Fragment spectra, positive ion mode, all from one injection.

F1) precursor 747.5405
dominant [over 30%]: 184.0730 / 747.5402 [C41H77N2NaO6P+ (precursor)] / 564.4742 / 86.0969 [C5H12N+] / 146.9815
intermediate [10 to 30%]: 688.4677 [C38H68NNaO6P+] / 552.6058 / 92.0240
minor [up to 10%]: 185.0769 / 92.0179 / 553.6089 / 565.4759 / 217.0173 / 178.1339 / 195.0355 / 214.7822 / 447.5109 / 175.8289 / 328.1115 / 71.0735
-> Ion formula C41H77N2NaO6P+; adduct and structure open. (p = 0.99). RT 10.1 min.

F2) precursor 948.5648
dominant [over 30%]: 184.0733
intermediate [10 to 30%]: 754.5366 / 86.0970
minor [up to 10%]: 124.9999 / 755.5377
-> Unassigned. RT 11.1 min.

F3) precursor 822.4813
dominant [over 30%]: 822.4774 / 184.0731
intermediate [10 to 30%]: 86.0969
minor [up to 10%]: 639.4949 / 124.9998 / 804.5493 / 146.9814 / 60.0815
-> Unknown. RT 8.8 min.

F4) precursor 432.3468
dominant [over 30%]: 120.0809 [C8H10N+] / 166.0862 [C9H12NO2+]
intermediate [10 to 30%]: 238.9996 / 89.0602
minor [up to 10%]: 71.0862 [C5H11+] / 149.0230 / 57.0707 / 85.1017 [C6H13+] / 133.0860 / 116.9683 / 432.3431 / 415.2527 / 377.0904 / 195.0359 / 95.0859 [C7H11+] / 121.0844 / 321.0290
-> Level 3: C27H45NO3 | [M+H]+ | CCCCCCCCCCCCCCCCCC(=O)NC(Cc1ccccc1)C(=O)O or isomer The spectrum does not place double bonds or branches. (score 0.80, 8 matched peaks). RT 7.1 min.

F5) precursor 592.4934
dominant [over 30%]: 97.1016 [C7H13+] / 557.4568 [C36H61O4+] / 575.4675 [C36H63O5+] / 59.0612 / 125.0960 [C8H13O+] / 189.1122 [C9H17O4+] / 81.0704 [C6H9+] / 83.0861 [C6H11+] / 67.0550 [C5H7+] / 95.0859 [C7H11+]
intermediate [10 to 30%]: 107.0857 [C8H11+] / 121.1012 [C9H13+] / 69.0704 [C5H9+] / 79.0547 [C6H7+] / 55.0549 [C4H7+] / 109.1012 [C8H13+] / 93.0703 [C7H9+] / 539.4455 [C36H59O3+] / 403.3554 / 116.9679 / 195.0356 / 119.0857 [C9H11+] / 387.3623 [C27H47O+] / 576.4681
minor [up to 10%]: 133.1015 [C10H13+] / 558.4581 / 120.0809 / 92.0242
-> Best ion formula, uncertain: C36H66NO5+. (p = 0.77). RT 8.8 min.

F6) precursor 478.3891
dominant [over 30%]: 223.1692 [C14H23O2+] / 205.1585 [C14H21O+] / 163.1483 [C12H19+] / 93.0703 [C7H9+] / 461.3625 [C29H49O4+] / 81.0706 [C6H9+] / 95.0859 [C7H11+] / 107.0859 [C8H11+] / 249.0676 / 57.0707 [C4H9+] / 121.1012 [C9H13+] / 187.1484 [C14H19+]
intermediate [10 to 30%]: 149.0959 [C10H13O+] / 361.1919 / 67.0549 [C5H7+] / 135.0805 [C9H11O+] / 109.1015 [C8H13+] / 237.1849 [C15H25O2+] / 79.0547 [C6H7+] / 417.2557 / 105.0702 [C8H9+] / 305.1308 / 167.1068 [C10H15O2+] / 89.0602 / 161.1320 [C12H17+]
minor [up to 10%]: 69.0706 [C5H9+] / 418.2585 / 83.0861 [C6H11+]
-> Best ion formula, uncertain: C29H52NO4+. (p = 0.52). RT 7.5 min.

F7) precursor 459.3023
dominant [over 30%]: 347.1767 [C20H28O3P+] / 235.0515 [C12H12O3P+] / 291.1141 / 403.2395 [C24H36O3P+]
intermediate [10 to 30%]: 57.0707 [C4H9+] / 459.3009 [C28H44O3P+ (precursor)]
minor [up to 10%]: 348.1808 / 95.0495 / 404.2425 / 292.1180 / 147.1167 / 236.0548
-> Likely formula C28H43O3P ([M+H]+, ion C28H44O3P+). Class: Benzene and substituted derivatives. (p = 0.90). RT 7.8 min.
Possible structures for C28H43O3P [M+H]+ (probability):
bis(2,4-ditert-butylphenyl) hydrogen phosphite, CC(C)(C)c1ccc(OP(O)Oc2ccc(C(C)(C)C)cc2C(C)(C)C)c(C(C)(C)C)c1, p=0.49
bis(3,5-ditert-butylphenyl) hydrogen phosphite, CC(C)(C)c1cc(OP(O)Oc2cc(C(C)(C)C)cc(C(C)(C)C)c2)cc(C(C)(C)C)c1, p=0.03
bis(3,4-ditert-butylphenyl) hydrogen phosphite, CC(C)(C)c1ccc(OP(O)Oc2ccc(C(C)(C)C)c(C(C)(C)C)c2)cc1C(C)(C)C, p=0.03
something else, p=0.45

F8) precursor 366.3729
dominant [over 30%]: 324.3624 [C22H46N+]
intermediate [10 to 30%]: 366.3724 [C24H48NO+ (precursor)] / 69.0706 [C5H9+]
minor [up to 10%]: 71.0861 [C5H11+] / 83.0859 [C6H11+] / 57.0708 [C4H9+] / 92.0216 / 85.1015 [C6H13+] / 148.8599 / 111.1167 / 175.9924 / 67.0548
-> Ion formula C24H48NO+; adduct and structure open. (p = 0.97). RT 11.1 min.

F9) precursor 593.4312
dominant [over 30%]: 120.0809 [C8H10N+] / 180.1017 [C10H14NO2+]
intermediate [10 to 30%]: 104.1074 [C5H14NO+]
minor [up to 10%]: 414.3362 / 121.0843 / 184.0731 / 386.3412 / 86.0970
-> Likely formula C37H56N2O4 ([M+H]+, ion C37H57N2O4+). Class: Carboxylic acids and derivatives. (p = 0.97). RT 9.2 min.
Possible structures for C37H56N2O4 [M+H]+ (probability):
CCCCCCCCCCCCCCCCCC(=O)NC(Cc1ccccc1)C(=O)NC(Cc1ccccc1)C(=O)OC (in silico), p=0.15
something else, p=0.85

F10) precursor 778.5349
dominant [over 30%]: 146.9816 [C2H5NaO4P+] / 778.5344 [C42H78NNaO8P+ (precursor)] / 86.0969 [C5H12N+]
intermediate [10 to 30%]: 595.4695 / 81.0705 [C6H9+] / 719.4615 [C39H69NaO8P+] / 95.0859 [C7H11+] / 67.0549 [C5H7+] / 573.4882
minor [up to 10%]: 184.0731 / 69.0706 [C5H9+] / 71.0736 / 109.1013 [C8H13+] / 83.0861 [C6H11+] / 93.0703 [C7H9+] / 121.1014 [C9H13+] / 79.0548 [C6H7+] / 135.1166 [C10H15+] / 97.1016 / 596.4727 / 107.0858 / 123.1168 / 720.4683 / 465.2395 / 124.9995 / 55.0549
-> Ion formula C42H78NNaO8P+; adduct and structure open. Class: Glycerophospholipids. (p = 0.94). RT 11.8 min.

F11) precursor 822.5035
dominant [over 30%]: 184.0732 [C5H15NO4P+]
intermediate [10 to 30%]: 219.1743 [C15H23O+] / 822.4990 / 86.0969 [C5H12N+] / 804.5579
minor [up to 10%]: 125.0000 [C2H6O4P+] / 368.1580 / 164.0063 / 325.1520 / 241.1551 / 586.3267 / 282.1483
-> phosphatidylcholine; PC 40:12; C48H72NO8P; [M+H]+. Sum composition; the individual chains are not resolved. RT 8.4 min.

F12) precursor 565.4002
dominant [over 30%]: 120.0809 [C8H10N+] / 180.1017 [C10H14NO2+]
intermediate [10 to 30%]: 195.0360
minor [up to 10%]: 116.9682 / 371.0537 / 386.3050 [C25H40NO2+] / 121.0843 / 358.3098
-> Likely formula C35H52N2O4 ([M+H]+, ion C35H53N2O4+). Class: Carboxylic acids and derivatives. (p = 0.97). RT 7.1 min.
Possible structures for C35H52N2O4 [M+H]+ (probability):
CCCCCCCCCCCCCCCC(=O)NC(Cc1ccccc1)C(=O)NC(Cc1ccccc1)C(=O)OC (in silico), p=0.19
something else, p=0.81

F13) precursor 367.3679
dominant [over 30%]: 324.3622 [C22H46N+]
intermediate [10 to 30%]: 325.3653 / 69.0705 [C5H9+]
minor [up to 10%]: 367.3710 [C23H47N2O+ (precursor)] / 97.1014 [C7H13+] / 83.0861 [C6H11+] / 57.0706 / 92.0186 / 92.0241 / 326.3434 / 85.1019 / 238.9987 / 71.0863 / 55.0550
-> Likely formula C23H46N2O ([M+H]+, ion C23H47N2O+). (p = 0.94). RT 10.5 min.
Possible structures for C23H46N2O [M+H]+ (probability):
[(Z)-docos-13-enyl]urea, CCCCCCCCC=CCCCCCCCCCCCCNC(N)=O, p=0.49
something else, p=0.51

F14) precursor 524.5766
dominant [over 30%]: 524.5759 [C35H74NO+ (precursor)]
intermediate [10 to 30%]: 506.5664 [C35H72N+]
minor [up to 10%]: 58.0659 [C3H8N+] / 483.3436 / 83.0862 [C6H11+] / 184.0735 / 71.0860 [C5H11+] / 57.0705 [C4H9+] / 92.0201 / 104.1073 [C5H14NO+] / 69.0704 [C5H9+] / 85.1016 [C6H13+] / 109.1018 [C8H13+] / 73.0291 / 256.3007 [C17H38N+] / 268.3015 [C18H38N+] / 97.1018 [C7H13+] / 124.9997
-> Likely formula C35H73NO ([M+H]+, ion C35H74NO+). (p = 0.91). RT 11.4 min.
Possible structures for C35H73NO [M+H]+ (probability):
18-(heptadecylamino)octadecan-7-ol, CCCCCCCCCCCCCCCCCNCCCCCCCCCCCC(O)CCCCCC, p=0.08
CCCCCCCCCCCCCCCCCNCC(O)CCCCCCCCCCCCCCCC (in silico), p=0.07
something else, p=0.85

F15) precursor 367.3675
dominant [over 30%]: 324.3621 [C22H46N+]
intermediate [10 to 30%]: 367.3714 [C23H47N2O+ (precursor)] / 282.3159 [C19H40N+]
minor [up to 10%]: 69.0705 [C5H9+] / 83.0860 [C6H11+] / 325.3658 / 97.1017 [C7H13+] / 57.0708 [C4H9+] / 55.0550 [C4H7+] / 71.0863 [C5H11+] / 92.0220 / 81.0704 / 109.1020
-> Likely formula C23H46N2O ([M+H]+, ion C23H47N2O+). (p = 0.94). RT 11.0 min.
Possible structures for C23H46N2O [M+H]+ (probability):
[(Z)-docos-13-enyl]urea, CCCCCCCCC=CCCCCCCCCCCCCNC(N)=O, p=0.49
something else, p=0.51

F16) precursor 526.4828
dominant [over 30%]: 99.0444 [C5H7O2+] / 526.4830 [C32H64NO4+ (precursor)]
minor [up to 10%]: 92.0223 / 71.0498 / 71.0863 / 97.0761
-> Precursor ion composition C32H64NO4+; no structure assigned. RT 10.7 min.

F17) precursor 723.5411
dominant [over 30%]: 723.5403 [C39H77N2NaO6P+ (precursor)] / 540.4748 [C34H63NNaO2+] / 86.0969 [C5H12N+] / 146.9816 [C2H5NaO4P+] / 664.4666
intermediate [10 to 30%]: 541.4779
minor [up to 10%]: 665.4707 / 71.0736 / 60.0530 / 500.4835 [C34H62NO+] / 280.2627 / 81.0704 / 262.2520 / 67.0548 / 95.0859 / 69.0700
-> Likely formula C39H77N2O6P ([M+Na]+, ion C39H77N2NaO6P+). Class: Sphingolipids. (p = 0.98). RT 11.0 min.

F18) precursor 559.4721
dominant [over 30%]: 95.0860 [C7H11+] / 559.4711 [C36H63O4+ (precursor)] / 81.0705 [C6H9+] / 67.0549 [C5H7+] / 69.0706 [C5H9+]
intermediate [10 to 30%]: 121.1014 [C9H13+] / 83.0860 [C6H11+] / 59.0611 / 109.1016 [C8H13+] / 93.0704 [C7H9+] / 107.0860 [C8H11+] / 92.0199
minor [up to 10%]: 135.1165 [C10H15+] / 55.0551 [C4H7+] / 92.0251 / 147.1162 [C11H15+] / 97.1016 [C7H13+] / 119.0862 [C9H11+] / 541.4630 [C36H61O3+] / 133.1020 [C10H13+] / 523.4514 [C36H59O2+] / 79.0547 [C6H7+] / 123.1171 [C9H15+] / 519.3443 / 57.0706 [C4H9+] / 161.1328 [C12H17+] / 533.3536 / 91.0546 [C7H7+]
-> Best ion formula, uncertain: C36H63O4+. This ion alone may not settle the call. (p = 0.74). RT 6.9 min.

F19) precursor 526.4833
dominant [over 30%]: 85.0289 [C4H5O2+] / 526.4766
minor [up to 10%]: 71.0862 [C5H11+] / 60.0816 [C3H10N+] / 100.1123 [C6H14N+] / 92.0232 / 85.1018 [C6H13+] / 57.0707 / 507.5678 / 73.0288 / 95.0863 / 69.0704 / 58.0659 / 400.9368 / 280.9523 / 175.1311 / 89.0600 / 513.9007 / 111.0444 / 353.4176
-> Ion formula C32H64NO4+; adduct and structure open. Class: Fatty Acyls. (p = 0.98). RT 11.4 min.

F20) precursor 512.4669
dominant [over 30%]: 85.0290 [C4H5O2+] / 512.4669 [C31H62NO4+ (precursor)]
intermediate [10 to 30%]: 71.0862 [C5H11+] / 57.0707 [C4H9+] / 470.3311 / 85.1018 [C6H13+]
minor [up to 10%]: 111.0442 [C6H7O2+] / 129.0549 [C6H9O3+] / 60.0814 [C3H10N+] / 101.0600 [C5H9O2+] / 471.3333 / 147.0648 / 311.2560 / 144.1021
-> Ion formula C31H62NO4+; adduct and structure open. Class: Fatty Acyls. (p = 0.98). RT 10.3 min.

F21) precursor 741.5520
dominant [over 30%]: 558.4858 [C34H65NNaO3+] / 741.5501 [C39H79N2NaO7P+ (precursor)] / 86.0969 [C5H12N+] / 682.4799 [C36H70NNaO7P+] / 308.2938 [C18H39NNaO+]
intermediate [10 to 30%]: 184.0736 / 146.9818 [C2H5NaO4P+] / 559.4854 / 337.2751
minor [up to 10%]: 71.0738 / 306.2788 / 95.0859 / 62.0543 / 309.7266 / 427.3302 / 278.0312 / 83.0863 / 151.9755
-> Likely formula C39H79N2O7P ([M+Na]+, ion C39H79N2NaO7P+). Class: Sphingolipids. (p = 0.96). RT 10.0 min.

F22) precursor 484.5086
dominant [over 30%]: 484.5085 [C31H66NO2+ (precursor)] / 466.4981 [C31H64NO+]
intermediate [10 to 30%]: 109.1015 [C8H13+] / 392.4244 / 98.0968 [C6H12N+] / 448.4876 [C31H62N+]
minor [up to 10%]: 57.0707 [C4H9+] / 467.5020 / 69.0704 [C5H9+] / 71.0862 [C5H11+] / 92.0225 / 85.1018 [C6H13+] / 58.0658 [C3H8N+] / 84.0813 [C5H10N+] / 129.0549 / 111.0441 / 67.0549 / 101.0602 / 340.3951 / 380.4226 / 393.4301 / 350.3786 / 378.4090
-> Likely formula C31H65NO2 ([M+H]+, ion C31H66NO2+). (p = 0.90). RT 8.7 min.

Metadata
Sample origin: Homo sapiens
Acquired on: Q-Exactive MS
Study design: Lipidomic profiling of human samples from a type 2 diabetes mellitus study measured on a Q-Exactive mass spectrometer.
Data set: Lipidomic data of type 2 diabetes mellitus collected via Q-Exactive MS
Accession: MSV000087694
